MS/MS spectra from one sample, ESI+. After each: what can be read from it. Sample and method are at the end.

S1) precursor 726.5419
+++ [over 20%]: 337.275 [C21H37O3+]
++ [5 to 20%]: 93.072 / 124.079 / 146.096 [C10H12N+] / 149.134 / 184.074 [C5H15NO4P+] / 233.171 / 307.306 / 338.280 / 339.288 [C21H39O3+] / 390.280 [C27H36NO+] / 505.334 / 585.517 / 589.521 [C38H69O4+]
Best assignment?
The ion is C41H77NO7P+. Retention 10.0 min.

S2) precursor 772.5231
+++ [over 20%]: 184.074 / 629.553 [C41H73O4+] / 630.559 / 729.491
++ [5 to 20%]: 119.086 [C9H11+] / 164.007 [C6H5NaO4+•] / 173.131 / 175.133 [C9H19O3+] / 305.281 [C19H38NaO+] / 473.155 / 604.538 / 628.551 / 631.553 / 722.825
Annotation?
The ion is C43H76NNaO7P+. Another ion of the same compound would help confirm this. Retention 9.4 min.

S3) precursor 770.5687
+++ [over 20%]: 184.074 / 627.532 [C41H71O4+] / 628.543 [C37H75NO4P+] / 629.552 [C41H73O4+] / 630.558 [C37H77NO4P+]
++ [5 to 20%]: 123.118 [C9H15+] / 175.133 [C9H19O3+] / 186.075 / 341.307 [C24H39N+•] / 342.319 / 604.543 / 631.560 / 724.505 [C41H73O8P+•] / 767.564
Best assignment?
The ion is C43H81NO8P+. Retention 9.6 min.

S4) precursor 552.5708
+++ [over 20%]: 268.300 [C18H38N+] / 269.304 / 284.294 [C18H38NO+] / 534.560 [C36H72NO+]
++ [5 to 20%]: 116.107 [C6H14NO+] / 225.044 / 270.309 / 285.302 / 535.561 / 550.635
+ [up to 5%]: 226.254 / 282.284 / 286.306 / 363.169
Annotation?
C36H74NO2+; most likely C36H73NO2 as [M+H]+. No structure assigned. Retention 10.1 min.
Structure candidates for C36H73NO2 [M+H]+, most likely first: N-[(2S,3R)-3-hydroxyoctadecan-2-yl]octadecanamide, CCCCCCCCCCCCCCCCCC(=O)NC(C)C(O)CCCCCCCCCCCCCCC 0.25 | N-(12-hydroxyoctadecyl)octadecanamide, CCCCCCCCCCCCCCCCCC(=O)NCCCCCCCCCCCC(O)CCCCCC 0.06 | something else 0.69

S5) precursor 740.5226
+++ [over 20%]: 184.073 [C5H15NO4P+] / 313.275 [C19H37O3+] / 599.502 [C39H67O4+] / 600.502 / 601.513 / 603.536 [C39H71O4+]
++ [5 to 20%]: 91.056 / 109.103 / 121.112 / 301.206 / 308.293 / 339.289 [C21H39O3+] / 577.506 / 697.478 [C39H70O8P+]
What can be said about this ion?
The ion is C41H75NO8P+. Likely class: Glycerophospholipids. Retention 8.4 min.

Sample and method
Instrument: maXis
Study design: Untargeted LC-MS/MS metabolomics of human breast milk samples from healthy donors, extracted with methanol-water and run in plates alongside solvent blanks. The deposit is a sample collection without an intervention or group comparison.
Method: positive ESI, C18 RP-UPLC, maXis Impact, methanol blank
Run type: blank
